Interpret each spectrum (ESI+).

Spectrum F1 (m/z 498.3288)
72.0829 : 225
86.0969 : 214 <C5H12N+>
116.0689 : 272
143.1136 : 63
171.1135 : 168 <C8H15N2O2+>
185.1644 : 864 <C10H21N2O+>
187.1062 : 362
213.1589 : 1000
267.2158 : 55
270.1741 : 141 <C17H22N2O+•>
284.1989 : 109
286.1840 : 44
312.2264 : 759
355.2442 : 45
355.2691 : 86 <C18H35N4O3+ loss of C6H9NO3>
383.2710 : 614 <C22H33N5O+•>
480.1931 : 126
480.2316 : 105
What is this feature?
C24H44N5O6+; most likely C24H43N5O6 as [M+H]+. No structure assigned. Likely class: Polypeptides. Retention 9.8 min.

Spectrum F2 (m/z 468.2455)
70.0678 : 151
84.0458 : 304
86.0970 : 425 <C5H12N+>
116.0711 : 692 <C5H10NO2+>
129.0664 : 413 <C5H9N2O2+>
167.0816 : 64 <C8H11N2O2+>
195.0718 : 116 <C4H11N4O5+>
195.0808 : 60 <C14H11O+>
197.1316 : 53 <C15H17+>
212.1028 : 296 <C9H14N3O3+>
222.0930 : 71 <C15H12NO+>
229.1548 : 443 <C11H21N2O3+>
240.0969 : 1000 <C10H14N3O4+>
270.1441 : 62 <C12H20N3O4+ loss of C9H14N2O3>
308.1595 : 133 <C15H22N3O4+ loss of C6H12N2O3>
325.1853 : 448
353.1806 : 793 <C16H25N4O5+ loss of C5H9NO2>
468.2450 : 292 <C21H34N5O7+ (precursor)>
What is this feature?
C21H34N5O7+; most likely C21H33N5O7 as [M+H]+. No structure assigned. Likely class: Polypeptides. Retention 10.0 min.
Possible structures for C21H33N5O7 [M+H]+ (probability): CCC(C)C(NC(=O)C(CCC(N)=O)NC(=O)C1CCC(=O)N1)C(=O)N1CCCC1C(=O)O (in silico) (0.19); not listed (0.81)

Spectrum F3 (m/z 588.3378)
70.0663 : 59 <C4H8N+>
116.0736 : 57
136.0775 : 124
213.1235 : 1000 <C10H17N2O3+>
235.1460 : 105 <C13H19N2O2+>
263.1400 : 94 <C14H19N2O3+>
326.2121 : 55 <C21H28NO2+>
588.3381 : 61 <C30H46N5O7+ (precursor)>
What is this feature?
C30H46N5O7+; most likely C30H45N5O7 as [M+H]+. No structure assigned. Likely class: Polypeptides. Retention 9.7 min.
Possible structures for C30H45N5O7 [M+H]+ (probability): CCC(C)C(NC(=O)C(NC(=O)C(N)Cc1ccc(O)cc1)C(C)C)C(=O)N1CCCC1C(=O)N1CCCC1C(=O)O (in silico) (0.14); CC(C)CC(NC(=O)C(NC(=O)C(N)Cc1ccc(O)cc1)C(C)C)C(=O)N1CCCC1C(=O)N1CCCC1C(=O)O (in silico) (0.07); not listed (0.79)

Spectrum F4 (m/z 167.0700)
50.0227 : 53
51.0261 : 72
63.0244 : 210
64.0309 : 81
65.0369 : 81
67.0520 : 83
71.9511 : 43
71.9545 : 96
77.0388 : 354 <C6H5+ loss of C3H6O3>
79.0522 : 45
81.0347 : 113 <C5H5O+ loss of C4H6O2>
84.9597 : 695
92.0261 : 48
110.0367 : 1000 <C6H6O2+•>
110.0614 : 53
167.0704 : 196 <C9H11O3+ (precursor)>
Annotation?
C9H11O3+; most likely C9H10O3 as [M+H]+. No structure assigned. Retention 9.5 min.
Possible structures for C9H10O3 [M+H]+ (probability): COc1ccc(C(C)=O)cc1O (0.10); Acetovanillone, COc1cc(C(C)=O)ccc1O (0.09); not listed (0.81)

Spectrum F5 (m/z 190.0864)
51.0343 : 41
77.0414 : 199
91.0568 : 136
103.0557 : 401
120.0814 : 1000 <C8H10N+ loss of C3H2O2>
132.0784 : 52
136.0030 : 53
Which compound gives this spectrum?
C11H12NO2+; most likely C11H11NO2 as [M+H]+. No structure assigned. Retention 9.9 min.

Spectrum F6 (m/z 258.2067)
70.0668 : 78
79.0552 : 51 <C6H7+ loss of C8H21NO3>
81.0707 : 63 <C6H9+ loss of C8H19NO3>
95.0501 : 65 <C6H7O+ loss of C8H21NO2>
164.0719 : 49
222.1848 : 425 <C14H24NO+ loss of 2 H2O>
240.1956 : 1000 <C14H26NO2+ loss of H2O>
258.2085 : 724 <C14H28NO3+ (precursor)>
What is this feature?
C14H28NO3+; most likely C14H27NO3 as [M+H]+. No structure assigned. Retention 9.5 min.
Possible structures for C14H27NO3 [M+H]+ (probability): CC1NC(CCCCCCCC(=O)O)CCC1O (0.15); not listed (0.85)

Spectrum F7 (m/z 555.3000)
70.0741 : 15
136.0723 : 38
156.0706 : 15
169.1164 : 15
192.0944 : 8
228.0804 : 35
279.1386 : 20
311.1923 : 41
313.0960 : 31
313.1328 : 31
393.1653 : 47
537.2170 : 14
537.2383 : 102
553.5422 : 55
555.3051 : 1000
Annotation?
Unassigned. Retention 9.6 min.

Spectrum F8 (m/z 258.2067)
70.0681 : 89
81.0703 : 61 <C6H9+ loss of C8H19NO3>
212.1639 : 41 <C12H22NO2+ loss of C2H6O>
222.1860 : 333 <C14H24NO+ loss of 2 H2O>
240.1955 : 1000 <C14H26NO2+ loss of H2O>
258.2063 : 612 <C14H28NO3+ (precursor)>
Which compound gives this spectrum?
C14H28NO3+; most likely C14H27NO3 as [M+H]+. No structure assigned. Retention 9.5 min.
Possible structures for C14H27NO3 [M+H]+ (probability): CC1NC(CCCCCCCC(=O)O)CCC1O (0.46); not listed (0.54)

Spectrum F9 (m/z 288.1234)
152.0555 : 71
182.0575 : 53
183.0628 : 40
196.0762 : 112 <C13H10NO+ loss of C3H8O3>
198.0897 : 406 <C10H14O4+•>
214.0863 : 49 <C13H12NO2+ loss of C3H6O2>
224.1075 : 164 <C15H14NO+ loss of CH2O2 + H2O>
225.1149 : 73
270.1124 : 1000 <C16H16NO3+ loss of H2O>
288.1253 : 190 <C16H18NO4+ (precursor)>
What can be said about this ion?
C16H18NO4+; most likely C16H17NO4 as [M+H]+. No structure assigned. Retention 9.8 min.

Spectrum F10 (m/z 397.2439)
70.0670 : 518
84.0455 : 155 <C4H6NO+>
86.0975 : 163 <C5H12N+>
116.0724 : 195
120.0826 : 89
136.0864 : 189 <C7H10N3+>
144.1017 : 1000 <C7H14NO2+>
166.0853 : 166 <C7H10N4O+•>
173.0631 : 71
181.0961 : 346 <C9H13N2O2+>
209.0916 : 225 <C10H13N2O3+ loss of C9H20N2O2>
211.1361 : 118 <C15H17N+•>
239.9917 : 126
248.0904 : 106
280.1843 : 113
309.1097 : 95
351.1543 : 127
397.2420 : 256 <C19H33N4O5+ (precursor)>
What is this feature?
Composition C19H33N4O5+; not identified further. Another ion of the same compound would help confirm this. Retention 9.8 min.

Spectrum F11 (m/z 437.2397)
70.0677 : 333
86.0972 : 44 <C5H12N+>
116.0726 : 112
126.0921 : 44 <C7H12NO+>
197.1278 : 61 <C10H17N2O2+>
213.1224 : 1000 <C10H17N2O3+>
235.1046 : 48 <C7H15N4O5+>
241.1537 : 95 <C12H21N2O3+ loss of C9H12N2O3>
294.1766 : 47
322.1743 : 71
338.2100 : 83
419.2349 : 48
Best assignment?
C21H33N4O6+; most likely C21H32N4O6 as [M+H]+. No structure assigned. Likely class: Polypeptides. Retention 9.5 min.
Possible structures for C21H32N4O6 [M+H]+ (probability): CCC(C)C(NC(=O)C1CCC(=O)N1)C(=O)N1CCCC1C(=O)N1CCCC1C(=O)O (in silico) (0.07); CC(C)CC(NC(=O)C1CCC(=O)N1)C(=O)N1CCCC1C(=O)N1CCCC1C(=O)O (in silico) (0.04); not listed (0.89)

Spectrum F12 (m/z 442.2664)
70.0675 : 107
72.0815 : 273 <C4H10N+>
86.0980 : 182
116.0711 : 266 <C5H10NO2+>
141.0765 : 82 <C5H9N4O+>
166.0854 : 76
169.0953 : 191 <C6H11N5O+•>
177.0557 : 91 <C10H9O3+>
197.0910 : 151
200.1333 : 69
213.1249 : 67 <C10H17N2O3+>
214.1185 : 1000 <C9H16N3O3+>
228.1365 : 207
229.1615 : 134
282.1868 : 115
327.1982 : 384
424.1374 : 121
424.2130 : 81
Annotation?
C20H36N5O6+; most likely C20H35N5O6 as [M+H]+. No structure assigned. Retention 9.7 min.

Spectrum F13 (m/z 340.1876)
69.0712 : 68
70.0669 : 892
84.0447 : 353 <C4H6NO+>
86.0977 : 415
116.0707 : 1000 <C5H10NO2+>
129.0661 : 250 <C5H9N2O2+>
169.1335 : 56 <C9H17N2O+ loss of C7H9NO4>
197.1279 : 720 <C10H17N2O2+ loss of C6H9NO3>
What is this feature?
C16H26N3O5+; most likely C16H25N3O5 as [M+H]+. No structure assigned. Retention 10.0 min.
Possible structures for C16H25N3O5 [M+H]+ (probability): CCC(C)C(NC(=O)C1CCC(=O)N1)C(=O)N1CCCC1C(=O)O (0.53); CC(C)CC(NC(=O)C1CCC(=O)N1)C(=O)N1CCCC1C(=O)O (0.11); not listed (0.36)

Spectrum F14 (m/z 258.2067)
55.0572 : 44
70.0662 : 117 <C4H8N+ loss of C10H20O3>
81.0710 : 68 <C6H9+ loss of C8H19NO3>
95.0507 : 51
95.0867 : 65
212.1622 : 61
222.1856 : 312 <C14H24NO+ loss of 2 H2O>
240.1968 : 1000 <C14H26NO2+ loss of H2O>
258.2061 : 729 <C14H28NO3+ (precursor)>
Annotation?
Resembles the [M+H]+ spectrum of swainsonine (OC1CN2CCCC(O)C2C1O, m/z 174.1125); the precursor differs by +C6H12. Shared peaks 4, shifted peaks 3. Ion C14H28NO3+, neutral C14H27NO3. The link is tentative. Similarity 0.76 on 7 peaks. Retention 9.5 min.

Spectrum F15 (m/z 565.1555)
295.0596 : 492 <C17H11O5+>
307.0602 : 322 <C18H11O5+>
321.0763 : 330 <C19H13O5+>
325.0709 : 499 <C18H13O6+>
337.0714 : 395 <C19H13O6+>
349.0715 : 643
361.0714 : 353
379.0816 : 771
391.0821 : 855
409.0929 : 932
427.1020 : 1000 <C22H19O9+ loss of C4H10O5>
433.0918 : 403 <C24H17O8+ loss of C2H12O6>
481.1122 : 609 <C25H21O10+ loss of CH8O4>
499.1228 : 501 <C25H23O11+ loss of CH6O3>
511.1243 : 989 <C26H23O11+ loss of 3 H2O>
529.1356 : 775 <C26H25O12+ loss of 2 H2O>
547.1440 : 603 <C26H27O13+ loss of H2O>
565.1548 : 772 <C26H29O14+ (precursor)>
Which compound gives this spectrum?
C26H28O14, seen as [M+H]+. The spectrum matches Isoschaftoside, c1cc(O)ccc1-c1cc(=O)c2c(O)c(C3OCC(O)C(O)C3O)c(O)c(C3OC(CO)C(O)C(O)C3O)c2o1 (MSI level 2). The spectrum does not separate it from Schaftoside (O=c1cc(-c2ccc(O)cc2)oc2c(C3OCC(O)C(O)C3O)c(O)c(C3OC(CO)C(O)C(O)C3O)c(O)c12). Compound class: Flavonoids. Retention 9.5 min.

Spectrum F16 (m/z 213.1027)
115.0544 : 300 <C9H7+ loss of C4H6N2O>
140.0494 : 252 <C10H6N+ loss of C3H7NO>
166.0599 : 58
167.0657 : 306
168.0750 : 94
169.0757 : 56 <C11H9N2+ loss of C2H4O>
193.0754 : 111
195.0914 : 1000 <C13H11N2+ loss of H2O>
213.1032 : 71 <C13H13N2O+ (precursor)>
What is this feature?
C13H13N2O+; most likely C13H12N2O as [M+H]+. No structure assigned. Likely class: Harmala alkaloids. Retention 9.5 min.
Possible structures for C13H12N2O [M+H]+ (probability): Cordysinin C, CC(O)c1nccc2c1[nH]c1ccccc12 (0.49); 2-(9H-beta-Carbolin-1-yl)ethanol, OCCc1nccc2c1[nH]c1ccccc12 (0.07); 2-(1H-perimidin-2-yl)ethanol, OCCC1=Nc2cccc3cccc(c23)N1 (0.06); 1-(1H-perimidin-2-yl)ethanol, CC(O)C1=Nc2cccc3cccc(c23)N1 (0.05); not listed (0.33)

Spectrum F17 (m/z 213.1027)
115.0548 : 339 <C9H7+ loss of C4H6N2O>
140.0491 : 305 <C10H6N+ loss of C3H7NO>
141.0571 : 53
142.0651 : 45 <C10H8N+ loss of C3H5NO>
166.0588 : 71
167.0643 : 408
168.0731 : 110
169.0753 : 68 <C11H9N2+ loss of C2H4O>
193.0758 : 131
194.0838 : 43
195.0912 : 1000 <C13H11N2+ loss of H2O>
213.1007 : 72 <C13H13N2O+ (precursor)>
Identity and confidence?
C13H13N2O+; most likely C13H12N2O as [M+H]+. No structure assigned. Likely class: Harmala alkaloids. Retention 9.5 min.
Possible structures for C13H12N2O [M+H]+ (probability): Cordysinin C, CC(O)c1nccc2c1[nH]c1ccccc12 (0.49); 2-(9H-beta-Carbolin-1-yl)ethanol, OCCc1nccc2c1[nH]c1ccccc12 (0.07); 2-(1H-perimidin-2-yl)ethanol, OCCC1=Nc2cccc3cccc(c23)N1 (0.06); 1-(1H-perimidin-2-yl)ethanol, CC(O)C1=Nc2cccc3cccc(c23)N1 (0.05); not listed (0.33)

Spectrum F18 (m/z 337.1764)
69.0712 : 142
76.0411 : 87
98.0969 : 179 <C6H12N+>
144.1017 : 1000 <C7H14NO2+ loss of C10H11NO3>
What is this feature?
C17H25N2O5+; most likely C17H24N2O5 as [M+H]+. No structure assigned. Likely class: Carboxylic acids and derivatives. Retention 9.5 min.
Possible structures for C17H24N2O5 [M+H]+ (probability): CCC(C)C(NCC(=O)O)C(=O)NC(Cc1ccccc1)C(=O)O (in silico) (0.16); not listed (0.84)

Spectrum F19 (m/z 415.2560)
70.0681 : 68
72.0835 : 127
86.0973 : 181 <C5H12N+>
116.0719 : 230 <C5H10NO2+>
128.1070 : 83 <C7H14NO+>
158.1202 : 41
159.1136 : 124 <C7H15N2O2+>
173.1276 : 1000 <C8H17N2O2+>
185.1664 : 44 <C10H21N2O+>
187.1084 : 129 <C8H15N2O3+>
201.1237 : 577 <C9H17N2O3+>
215.1367 : 226
229.1574 : 45 <C16H21O+ loss of C3H14N4O5>
255.1695 : 80 <C13H23N2O3+ loss of C6H12N2O3>
300.1947 : 265
397.1983 : 77
Which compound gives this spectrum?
C19H35N4O6+; most likely C19H34N4O6 as [M+H]+. No structure assigned. Retention 9.8 min.

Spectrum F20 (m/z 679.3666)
70.0670 : 44
116.0705 : 524 <C5H10NO2+>
197.1294 : 234 <C10H17N2O2+>
225.1187 : 56 <C6H17N4O5+>
338.1954 : 61
340.1848 : 1000
What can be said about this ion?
Composition C32H51N6O10+; not identified further. Likely class: Polypeptides. Retention 10.0 min.

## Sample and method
Source given for the study: vinegar
MS platform: Agilent 5977B,  TripleTOF5600
Material: commercial vinegar
Data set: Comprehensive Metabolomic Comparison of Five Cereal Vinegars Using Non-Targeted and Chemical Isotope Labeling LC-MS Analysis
